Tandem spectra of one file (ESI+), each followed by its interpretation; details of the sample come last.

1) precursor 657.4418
657.4393:5[C33H61N4O9+ (precursor)] 314.1972:9 214.1436:57[C11H20NO3+] 197.1365:3 196.1330:100[C11H18NO2+] 186.1491:22[C10H20NO2+] 135.1167:3 86.0965:43[C5H12N+]
What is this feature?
[M+NH4]+, C33H57N3O9, CC(C)C1OC(=O)C(C(C)C)N(C)C(=O)C(C(C)C)OC(=O)C(C(C)C)N(C)C(=O)C(C(C)C)OC(=O)C(C(C)C)N(C)C1=O, Enniatin B [level 2] A positional isomer or stereoisomer could give the same spectrum. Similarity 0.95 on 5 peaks. RT = 435 s

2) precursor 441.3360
441.3360:100[C29H45O3+ (precursor)] 423.3268:13[C29H43O2+ loss of H2O] 303.1951:25[C19H27O3+] 301.1786:80[C19H25O3+] 177.0549:34[C10H9O3+] 107.0858:13[C8H11+] 95.0855:28[C7H11+] 83.0856:15[C6H11+] 81.0698:15[C6H9+] 69.0702:14[C5H9+]
Identity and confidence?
Ion formula probably C29H45O3+. RT = 431 s

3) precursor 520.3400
520.3431:4[C26H51NO7P+ (precursor)] 341.3151:4 272.0616:4 229.2518:4 184.0733:100[C5H15NO4P+] 124.9995:6[C2H6O4P+] 104.1070:68[C5H14NO+] 93.0701:4[C7H9+] 86.0964:20[C5H12N+] 60.0811:4[C3H10N+]
What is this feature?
LPC 18:2, C26H50NO7P, [M+H]+; lysophosphatidylcholine by its class-specific fragments. The chain is known only by its carbons and double bonds. RT = 430 s

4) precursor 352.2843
352.2880:6[C21H38NO3+ (precursor)] 245.2257:7[C18H29+] 97.1010:7[C7H13+] 95.0853:18[C7H11+] 93.0700:6[C7H9+] 90.0549:100[C3H8NO2+] 83.0853:8[C6H11+] 81.0700:19[C6H9+] 71.0859:7[C5H11+] 67.0545:8[C5H7+]
What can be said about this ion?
Lipid FA 18:2 amide of alanine (C21H37NO3, [M+H]+), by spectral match. The chain is known only by its carbons and double bonds. RT = 436 s

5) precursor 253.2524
253.2528:19[C17H33O+ (precursor)] 141.1274:43[C9H17O+] 123.1166:23[C9H15+] 109.1013:39[C8H13+] 97.1013:18[C7H13+] 95.0857:45[C7H11+] 81.0700:68[C6H9+] 71.0857:73[C5H11+] 67.0545:28[C5H7+] 57.0703:100[C4H9+]
What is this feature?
Composition C17H33O+; not identified further. Class: Fatty Acyls. RT = 431 s

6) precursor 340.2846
340.2846:100[C20H38NO3+ (precursor)] 298.2727:24[C18H36NO2+ loss of C2H2O] 280.2632:10[C18H34NO+ loss of C2H4O2] 97.1013:14[C7H13+] 95.0856:14[C7H11+] 83.0857:20[C6H11+] 81.0701:11[C6H9+] 69.0702:20[C5H9+] 60.0448:29[C2H6NO+] 55.0548:5[C4H7+]
What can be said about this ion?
Ion C20H38NO3+, likely [M+H]+ of C20H37NO3; structure open. Class: Fatty Acyls. RT = 429 s

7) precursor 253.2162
141.1272:35[C9H17O+] 123.1167:21[C9H15+] 109.1013:41[C8H13+] 95.0855:40[C7H11+] 83.0855:21[C6H11+] 81.0700:51[C6H9+] 71.0859:62[C5H11+] 69.0701:24[C5H9+] 67.0545:33[C5H7+] 57.0703:100[C4H9+]
What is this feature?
Composition C16H29O2+; not identified further. Class: Fatty Acyls. RT = 430 s

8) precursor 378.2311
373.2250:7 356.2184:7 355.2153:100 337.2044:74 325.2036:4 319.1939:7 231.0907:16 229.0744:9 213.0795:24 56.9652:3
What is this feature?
No confident match or formula. RT = 434 s

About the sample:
Source given for the study: C57BL/6N
Mass spectrometer: Q Exactive
Material: control food
Time: necropsy
Method: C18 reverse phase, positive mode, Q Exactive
Latitude and longitude as deposited: 42.06 N, 87.67 W
Extract: methanol-water (1:1)
Data set: ONR Primary - Stool
